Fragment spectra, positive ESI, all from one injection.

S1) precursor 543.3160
55.0547 39 = C4H7+
67.0546 18 = C5H7+
83.0857 100 = C6H11+
97.1012 86 = C7H13+
107.0854 28 = C8H11+
111.0804 40 = C7H11O+
125.0961 96 = C8H13O+
129.0910 19 = C7H13O2+
139.0753 16 = C8H11O2+
153.0911 17 = C9H13O2+
157.0860 20 = C8H13O3+
175.0965 43 = C8H15O4+
189.1121 67 = C9H17O4+
227.1279 24 = C12H19O4+
Result: Tentative composition C28H47O10+. Estimated probability 0.88. tR 5.3 min.

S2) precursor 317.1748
81.0701 9 = C6H9+
95.0857 5 = C7H11+
105.0699 10 = C8H9+
107.0856 5 = C8H11+
133.0648 14 = C9H9O+
147.0808 4 = C10H11O+
151.0755 5 = C9H11O2+
161.0600 5 = C10H9O2+
175.1113 5 = C12H15O+
179.0702 100 = C10H11O3+
189.1272 5 = C13H17O+
219.1013 18 = C13H15O3+
299.1633 8 = C19H23O3+
317.1743 82 = C19H25O4+ precursor
Result: Ion C19H25O4+, likely [M+H]+ of C19H24O4; structure open. Estimated probability 0.82. tR 5.3 min.

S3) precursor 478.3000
81.0701 32 = C6H9+
83.0856 27 = C6H11+
93.0699 15 = C7H9+
97.1012 39 = C7H13+
107.0855 25 = C8H11+
125.0960 100 = C8H13O+
149.0962 14 = C10H13O+
153.0910 24 = C9H13O2+
163.1121 32 = C11H15O+
189.1122 53 = C9H17O4+
217.1432 16 = C11H21O4+
227.1278 63 = C12H19O4+
245.1377 72 = C12H21O5+
443.2647 26 = C23H39O8+
Result: Ion C23H44NO9+, likely [M+NH4]+ of C23H40O9; structure open. Likely class: Glycerolipids. Estimated probability 0.94. tR 5.5 min.
Candidates for C23H40O9 [M+NH4]+, with the chance of each: CCOC(=O)CCCCCCCC(=O)OCC(O)COC(=O)CCCCCCCC(=O)O (in silico): 0.08; CCOC(=O)CCCCCCCC(=O)OCC(CO)OC(=O)CCCCCCCC(=O)O (in silico): 0.06; CCOC(=O)CCCCCCCC(=O)OC(CO)COC(=O)CCCCCCCC(=O)O (in silico): 0.03; not listed: 0.83

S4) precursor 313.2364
57.0704 51 = C4H9+
67.0545 52 = C5H7+
69.0702 52 = C5H9+
71.0859 98 = C5H11+
81.0700 74 = C6H9+
83.0858 39 = C6H11+
95.0854 73 = C7H11+
97.1012 58 = C7H13+
99.0806 100 = C6H11O+
109.1013 44 = C8H13+
121.1011 34 = C9H13+
123.1169 34 = C9H15+
203.1796 42
313.2367 42 = C18H33O4+ precursor
Result: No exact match. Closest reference: MG 16:1 ([M+H-H2O]+ 311.2581), shifted by +1.9793 (+O -CH2). Ion formula C18H33O4+. The formula is firmer than the structure. tR 5.6 min.

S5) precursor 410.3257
67.0545 21 = C5H7+
81.0701 13 = C6H9+
83.0856 24 = C6H11+
84.0809 12
93.0700 24 = C7H9+
95.0854 25 = C7H11+
97.1010 23 = C7H13+
107.0855 26 = C8H11+
109.1014 23 = C8H13+
111.0804 12 = C7H11O+
125.0961 26 = C8H13O+
238.2528 100 = C16H32N+
256.2630 42 = C16H34NO+
392.2551 31
Result: The ion is C24H44NO4+. Estimated probability 0.99. tR 5.7 min.

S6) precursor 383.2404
67.0546 19 = C5H7+
69.0701 8 = C5H9+
81.0699 16 = C6H9+
83.0857 30 = C6H11+
93.0700 15 = C7H9+
95.0856 24 = C7H11+
97.1011 28 = C7H13+
107.0853 8 = C8H11+
109.1011 20 = C8H13+
111.0804 16 = C7H11O+
125.0961 32 = C8H13O+
175.0969 12 = C8H15O4+
189.1117 18 = C9H17O4+
383.2422 100 = C21H35O6+ precursor
Result: Tentative composition C21H35O6+. Estimated probability 0.63. tR 5.8 min.

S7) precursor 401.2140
55.0547 45 = C4H7+
67.0545 29 = C5H7+
81.0701 12 = C6H9+
83.0857 100 = C6H11+
93.0699 19 = C7H9+
95.0855 24 = C7H11+
97.1011 81 = C7H13+
107.0856 30 = C8H11+
109.1011 26 = C8H13+
111.0805 40 = C7H11O+
125.0960 70 = C8H13O+
157.0863 22 = C8H13O3+
175.0965 43 = C8H15O4+
189.1120 53 = C9H17O4+
Result: The ion is C18H34NaO8+. This ion alone may not settle the call. Estimated probability 0.93. tR 5.8 min.

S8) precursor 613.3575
55.0548 17 = C4H7+
67.0545 19 = C5H7+
83.0856 18 = C6H11+
93.0699 17 = C7H9+
95.0857 19 = C7H11+
97.1011 46 = C7H13+
107.0854 20 = C8H11+
121.1011 17 = C9H13+
125.0959 66 = C8H13O+
135.1169 29 = C10H15+
163.1119 49 = C11H15O+
189.1121 41 = C9H17O4+
227.1280 100 = C12H19O4+
369.2270 24 = C20H33O6+
Result: Ion C32H53O11+, likely [M+H]+ of C32H52O11; structure open. Estimated probability 0.91. tR 5.9 min.

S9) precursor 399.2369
55.0547 24 = C4H7+
67.0545 68 = C5H7+
81.0700 27 = C6H9+
83.0854 40 = C6H11+
93.0700 12 = C7H9+
95.0856 21 = C7H11+
97.1013 75 = C7H13+
107.0854 27 = C8H11+
109.1013 100 = C8H13+
125.0959 81 = C8H13O+
173.1171 23 = C9H17O3+
189.1118 46 = C9H17O4+
227.1279 30 = C12H19O4+
399.2378 37 = C21H35O7+ precursor
Result: The ion is C21H35O7+. Estimated probability 0.94. tR 6.1 min.

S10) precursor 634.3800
55.0548 21 = C4H7+
67.0545 20 = C5H7+
83.0856 26 = C6H11+
93.0698 24 = C7H9+
97.1010 51 = C7H13+
107.0856 20 = C8H11+
109.1013 12 = C8H13+
111.0802 23 = C7H11O+
125.0961 83 = C8H13O+
153.0909 20 = C9H13O2+
189.1116 55 = C9H17O4+
227.1276 100 = C12H19O4+
397.2209 36 = C21H33O7+
429.2476 30 = C22H37O8+
Result: Ion C31H56NO12+, likely [M+NH4]+ of C31H52O12; structure open. Estimated probability 0.96. tR 6.2 min.

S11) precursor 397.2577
55.0547 34 = C4H7+
67.0546 67 = C5H7+
79.0542 35 = C6H7+
81.0700 35 = C6H9+
83.0855 39 = C6H11+
93.0699 44 = C7H9+
97.1012 91 = C7H13+
107.0854 61 = C8H11+
109.1009 38 = C8H13+
125.0960 100 = C8H13O+
133.1007 25 = C10H13+
135.1168 42 = C10H15+
171.1014 27 = C9H15O3+
189.1119 71 = C9H17O4+
Result: Tentative composition C22H37O6+. Estimated probability 0.64. tR 6.2 min.

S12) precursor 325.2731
67.0545 33 = C5H7+
69.0702 30 = C5H9+
71.0858 26 = C5H11+
81.0700 75 = C6H9+
95.0855 100 = C7H11+
97.1012 27 = C7H13+
99.0804 23 = C6H11O+
107.0855 24 = C8H11+
109.1011 67 = C8H13+
121.1010 40 = C9H13+
123.1167 28 = C9H15+
135.1164 23 = C10H15+
307.2622 46 = C20H35O2+
325.2741 22 = C20H37O3+ precursor
Result: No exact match. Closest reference: FA 16:1 ([M+H-H2O]+ 237.2213), shifted by +88.0524 (+C4H8O2). That gives C20H37O3+. Treat the relationship as a lead only. tR 6.2 min.

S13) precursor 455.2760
67.0545 7 = C5H7+
69.0702 10 = C5H9+
71.0856 8 = C5H11+
81.0701 7 = C6H9+
83.0855 10 = C6H11+
93.0699 7 = C7H9+
95.0854 11 = C7H11+
97.1011 13 = C7H13+
98.9841 48 = H4O4P+
107.0855 9 = C8H11+
109.1011 9 = C8H13+
155.0103 100 = C3H8O5P+
173.0208 11 = C3H10O6P+
229.0473 11 = C6H14O7P+
Result: Ion C21H44O8P+, likely [M+H]+ of C21H43O8P; structure open. Likely class: Glycerophospholipids. Estimated probability 0.94. tR 6.3 min.

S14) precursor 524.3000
60.0448 16 = C2H6NO+
67.0546 18 = C5H7+
69.0703 23 = C5H9+
81.0701 25 = C6H9+
83.0854 22 = C6H11+
88.0393 72 = C3H6NO2+
95.0857 32 = C7H11+
97.1013 28 = C7H13+
106.0499 41 = C3H8NO3+
107.0855 20 = C8H11+
109.1012 21 = C8H13+
125.0961 32 = C8H13O+
155.0104 32 = C3H8O5P+
339.2897 100 = C21H39O3+
Result: [M+H]+ of LPS 18:1, C24H46NO9P. Estimated probability 0.92. tR 6.3 min.

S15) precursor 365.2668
71.0859 10 = C5H11+
93.0697 7 = C7H9+
95.0855 7 = C7H11+
99.0805 10 = C6H11O+
107.0856 16 = C8H11+
109.0649 11 = C7H9O+
109.1013 18 = C8H13+
147.1169 7 = C11H15+
193.1230 8 = C12H17O2+
207.1370 7 = C13H19O2+
263.2014 7 = C17H27O2+
347.2577 73 = C22H35O3+
348.2613 8
365.2672 100 = C22H37O4+ precursor
Result: The ion is C22H37O4+. Estimated probability 0.97. tR 6.3 min.

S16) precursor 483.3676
55.0548 28 = C4H7+
57.0704 29 = C4H9+
71.0858 51 = C5H11+
81.0700 34 = C6H9+
83.0857 46 = C6H11+
85.1014 21 = C6H13+
95.0856 36 = C7H11+
97.1012 99 = C7H13+
107.0856 30 = C8H11+
109.1011 25 = C8H13+
125.0961 100 = C8H13O+
189.1120 65 = C9H17O4+
227.1275 32 = C12H19O4+
483.3662 30 = C28H51O6+ precursor
Result: Formula C28H50O6 ([M+H]+), rings plus double bonds: 4. No structure assigned. tR 6.7 min.

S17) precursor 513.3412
55.0547 24 = C4H7+
57.0704 88 = C4H9+
67.0546 24 = C5H7+
83.0856 22 = C6H11+
97.1012 93 = C7H13+
107.0853 25 = C8H11+
109.1013 28 = C8H13+
125.0960 100 = C8H13O+
127.1117 40 = C8H15O+
133.1012 16 = C10H13+
153.0907 29 = C9H13O2+
189.1120 74 = C9H17O4+
369.2284 20 = C20H33O6+
513.3407 26 = C28H49O8+ precursor
Result: The ion is C28H49O8+. This ion alone may not settle the call. Estimated probability 0.97. tR 6.7 min.

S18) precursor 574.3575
57.0703 18 = C4H9+
81.0700 19 = C6H9+
97.1011 51 = C7H13+
107.0857 22 = C8H11+
123.0804 67 = C8H11O+
125.0961 88 = C8H13O+
153.0910 26 = C9H13O2+
171.1017 19 = C9H15O3+
187.0955 21 = C9H15O4+
189.1119 74 = C9H17O4+
227.1279 100 = C12H19O4+
369.2268 72 = C20H33O6+
413.2161 28 = C21H33O8+
539.3198 20 = C29H47O9+
Result: The ion is C29H52NO10+. Estimated probability 0.99. tR 6.8 min.

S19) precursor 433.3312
81.0699 10 = C6H9+
93.0699 7 = C7H9+
95.0853 8 = C7H11+
109.1012 10 = C8H13+
121.1017 7 = C9H13+
147.1169 11 = C11H15+
159.1170 8 = C12H15+
161.1328 9 = C12H17+
163.1117 7 = C11H15O+
173.1325 9 = C13H17+
255.2106 86 = C19H27+
273.2209 100 = C19H29O+
274.2254 8
415.3206 26 = C27H43O3+
Result: The ion is C27H45O4+. Estimated probability 1.00. tR 6.8 min.

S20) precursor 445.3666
69.0701 29 = C5H9+
71.0858 22 = C5H11+
81.0699 41 = C6H9+
83.0857 23 = C6H11+
95.0853 35 = C7H11+
107.0855 39 = C8H11+
109.1010 48 = C8H13+
145.1010 22 = C11H13+
175.1118 24 = C12H15O+
191.1065 47 = C12H15O2+
287.1997 47 = C19H27O2+
409.3472 23 = C29H45O+
427.3578 100 = C29H47O2+
445.3707 30 = C29H49O3+ precursor
Result: Ion C29H49O3+, likely [M+H]+ of C29H48O3; structure open. Likely class: Steroids and steroid derivatives. Estimated probability 0.94. tR 6.9 min.

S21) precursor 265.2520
55.0547 25 = C4H7+
57.0703 22 = C4H9+
67.0546 24 = C5H7+
69.0702 60 = C5H9+
81.0700 49 = C6H9+
83.0856 52 = C6H11+
95.0855 55 = C7H11+
97.1012 46 = C7H13+
109.1011 34 = C8H13+
121.1011 31 = C9H13+
135.1167 31 = C10H15+
149.1325 24 = C11H17+
247.2419 43 = C18H31+
265.2523 100 = C18H33O+ precursor
Result: The ion is C18H33O+. Likely class: Fatty Acyls. Estimated probability 1.00. tR 7.0 min.

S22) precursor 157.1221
55.0547 41 = C4H7+
69.0702 100 = C5H9+
74.9377 20
81.0701 50 = C6H9+
93.0699 47 = C7H9+
95.0855 35 = C7H11+
97.0649 31 = C6H9O+
97.1012 58 = C7H13+
111.1166 16 = C8H15+
115.9641 50
121.1012 54 = C9H13+
133.9744 20
139.1116 48 = C9H15O+
142.0777 32
Result: Ion C9H17O2+, likely [M+H]+ of C9H16O2; structure open. Likely class: Lactones. Estimated probability 0.90. tR 7.0 min.
Candidates for C9H16O2 [M+H]+, with the chance of each: Delta-nonalactone, CCCCC1CCCC(=O)O1: 0.23; -Nonanolactone, CCCCCC1CCC(=O)O1: 0.14; 3-Methyl-4-octanolide, CCCCC1OC(=O)CC1C: 0.05; 4-Hydroxynonenal, CCCCCC(O)C=CC=O: 0.03; not listed: 0.55

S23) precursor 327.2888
57.0703 66 = C4H9+
67.0546 45 = C5H7+
69.0702 38 = C5H9+
71.0858 40 = C5H11+
81.0700 100 = C6H9+
83.0856 69 = C6H11+
95.0855 91 = C7H11+
97.1012 50 = C7H13+
107.0856 40 = C8H11+
109.1011 53 = C8H13+
119.0855 36 = C9H11+
121.1012 32 = C9H13+
245.2266 62 = C18H29+
263.2364 39 = C18H31O+
Result: The ion is C20H39O3+. Estimated probability 0.99. tR 7.0 min.

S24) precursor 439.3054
57.0704 75 = C4H9+
67.0546 32 = C5H7+
69.0702 39 = C5H9+
71.0858 60 = C5H11+
81.0700 44 = C6H9+
89.0597 100
95.0854 51 = C7H11+
107.0857 29 = C8H11+
109.1010 38 = C8H13+
121.1012 33 = C9H13+
133.0861 38
135.1169 26 = C10H15+
183.1382 47 = C11H19O2+
279.2323 52 = C18H31O2+
Result: Tentative composition C25H43O6+. Estimated probability 0.78. tR 7.1 min.

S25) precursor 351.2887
67.0546 26 = C5H7+
69.0702 21 = C5H9+
81.0701 39 = C6H9+
83.0858 12 = C6H11+
93.0698 26 = C7H9+
95.0491 25 = C6H7O+
95.0856 45 = C7H11+
107.0853 23 = C8H11+
109.1015 22 = C8H13+
121.1014 27 = C9H13+
123.0804 23 = C8H11O+
135.1166 12 = C10H15+
333.2791 86 = C22H37O2+
351.2892 100 = C22H39O3+ precursor
Result: The ion is C22H39O3+. Estimated probability 1.00. tR 7.2 min.

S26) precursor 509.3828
69.0701 29 = C5H9+
71.0860 27 = C5H11+
81.0699 75 = C6H9+
83.0855 29 = C6H11+
89.0597 35
95.0855 28 = C7H11+
101.0599 35 = C5H9O2+
107.0857 28 = C8H11+
125.0963 33 = C8H13O+
149.0960 47 = C10H13O+
155.0106 32
167.1068 40 = C10H15O2+
191.1068 33 = C12H15O2+
209.1175 100 = C12H17O3+
Result: Ion C30H53O6+, likely [M+H]+ of C30H52O6; structure open. Estimated probability 0.82. tR 7.5 min.

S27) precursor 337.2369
69.0703 11 = C5H9+
71.0858 9 = C5H11+
79.0543 6 = C6H7+
81.0698 20 = C6H9+
91.0544 6 = C7H7+
91.9099 5
93.0697 6 = C7H9+
95.0856 11 = C7H11+
107.0855 5 = C8H11+
109.1011 6 = C8H13+
193.1226 100 = C12H17O2+
207.1386 6 = C13H19O2+
292.7103 6
337.2386 7 = C20H33O4+ precursor
Result: Tentative composition C20H33O4+. Estimated probability 0.54. tR 7.5 min.

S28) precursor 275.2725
67.0545 33 = C5H7+
79.0544 10 = C6H7+
81.0700 56 = C6H9+
83.0857 21 = C6H11+
93.0697 40 = C7H9+
95.0855 52 = C7H11+
107.0853 42 = C8H11+
109.1011 46 = C8H13+
121.1013 66 = C9H13+
135.1165 70 = C10H15+
149.1323 42 = C11H17+
163.1485 22 = C12H19+
177.1639 23 = C13H21+
275.2729 100 = C20H35+ precursor
Result: The ion is C20H35+. Estimated probability 1.00. tR 7.5 min.

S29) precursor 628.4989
57.0703 25 = C4H9+
71.0858 23 = C5H11+
73.0651 9 = C4H9O+
85.1011 11 = C6H13+
87.0441 7 = C4H7O2+
89.0597 100 = C4H9O2+
99.0442 6 = C5H7O2+
107.0856 7 = C8H11+
117.0915 6 = C6H13O2+
125.0957 8 = C8H13O+
133.0859 36 = C6H13O3+
180.9196 6
359.3986 6
561.8415 6
Result: Ion C32H70NO10+, likely [M+NH4]+ of C32H66O10; structure open. Likely class: Organooxygen compounds. Estimated probability 0.93. tR 7.8 min.
Candidates for C32H66O10 [M+NH4]+, with the chance of each: CCCCCCCCCCCCCCOCCOCCOCCOCCOCCOCCOCCOCCOCCO: 0.50; not listed: 0.50

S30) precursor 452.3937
57.0703 16 = C4H9+
67.0545 10 = C5H7+
69.0701 8 = C5H9+
71.0858 44 = C5H11+
81.0700 14 = C6H9+
83.0857 12 = C6H11+
85.1013 13 = C6H13+
89.0597 100
95.0854 28 = C7H11+
97.1011 25 = C7H13+
109.1007 11 = C8H13+
125.0597 29 = C7H9O2+
133.0865 56
239.1496 11 = C10H23O6+
Result: Ion C24H54NO6+, likely [M+NH4]+ of C24H50O6; structure open. Likely class: Organooxygen compounds. Estimated probability 0.91. tR 7.9 min.
Candidates for C24H50O6 [M+NH4]+, with the chance of each: CCCCCCCCCCCCCCOCCOCCOCCOCCOCCO: 0.54; not listed: 0.46

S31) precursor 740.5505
89.0598 20 = C4H9O2+
95.0852 9 = C7H11+
130.1181 5
133.0858 11 = C6H13O3+
165.9297 5
194.9526 5
309.2782 100 = C20H37O2+
310.2824 6
448.7940 6
Result: Ion C38H78NO12+, likely [M+NH4]+ of C38H74O12; structure open. Likely class: Fatty Acyls. Estimated probability 0.97. tR 8.2 min.
Candidates for C38H74O12 [M+NH4]+, with the chance of each: CCCCCCCCC=CCCCCCCCC(=O)OCCOCCOCCOCCOCCOCCOCCOCCOCCOCCO (in silico): 0.22; not listed: 0.78

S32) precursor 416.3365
57.0703 28 = C4H9+
69.0701 39 = C5H9+
71.0858 21 = C5H11+
79.0545 6 = C6H7+
81.0699 18 = C6H9+
83.0855 8 = C6H11+
85.1011 6 = C6H13+
95.0856 15 = C7H11+
97.0647 67 = C6H9O+
97.1010 13 = C7H13+
109.1013 7 = C8H13+
125.0596 100 = C7H9O2+
143.0702 74 = C7H11O3+
239.2369 14 = C16H31O+
Result: Ion C23H46NO5+, likely [M+NH4]+ of C23H42O5; structure open. Estimated probability 0.97. tR 8.4 min.

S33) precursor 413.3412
57.0703 14 = C4H9+
69.0700 13 = C5H9+
71.0859 30 = C5H11+
81.0699 62 = C6H9+
93.0697 13 = C7H9+
95.0857 52 = C7H11+
107.0855 30 = C8H11+
109.1010 17 = C8H13+
121.1008 37 = C9H13+
135.1166 100 = C10H15+
149.1321 11 = C11H17+
163.1478 40 = C12H19+
274.0360 9
275.2731 77 = C20H35+
Result: The ion is C28H45O2+. Estimated probability 0.96. tR 8.6 min.

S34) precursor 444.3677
57.0703 16 = C4H9+
69.0701 26 = C5H9+
71.0858 18 = C5H11+
81.0700 15 = C6H9+
83.0854 6 = C6H11+
85.1012 13 = C6H13+
95.0855 21 = C7H11+
97.0647 69 = C6H9O+
97.1012 16 = C7H13+
109.1014 14 = C8H13+
111.1166 6 = C8H15+
125.0596 100 = C7H9O2+
143.0702 82 = C7H11O3+
267.2685 14 = C18H35O+
Result: The ion is C25H50NO5+. Likely class: Fatty Acyls. Estimated probability 1.00. tR 8.9 min.

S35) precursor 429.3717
65.0100 3
69.0703 5 = C5H9+
73.9775 3
81.0700 16 = C6H9+
95.0856 17 = C7H11+
145.1022 4
211.1491 5
218.0505 4
249.7366 4
411.3611 5 = C29H47O+
429.3733 100 = C29H49O2+ precursor
Result: The ion is C29H49O2+. Estimated probability 0.99. tR 9.2 min.

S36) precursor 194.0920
58.0656 37 = C3H8N+
107.0492 7 = C7H7O+
124.0864 5 = C6H10N3+
135.0440 100 = C8H7O2+
135.0917 14 = C8H11N2+
136.0867 4 = C7H10N3+
152.0811 12 = C7H10N3O+
152.0927 10
152.1183 11
153.0766 5
176.0815 11 = C9H10N3O+
177.0768 5
194.0900 9
Result: The ion is C9H12N3O2+. Estimated probability 0.92. tR 11.8 min.

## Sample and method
Organism: Homo sapiens
Acquired on: Q Exactive
Study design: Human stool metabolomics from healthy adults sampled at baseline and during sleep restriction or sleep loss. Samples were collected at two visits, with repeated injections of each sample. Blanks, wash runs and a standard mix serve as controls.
This injection: treatment: sleep restriction/sleep loss; method: C18 reverse phase, positive mode, Q Exactive; time: visit 2; material: stool; extract: ethanol-water (9:1)
Project: ONR Primary - Stool
Keywords: metabolomics, GNPS, Humans, Sleep
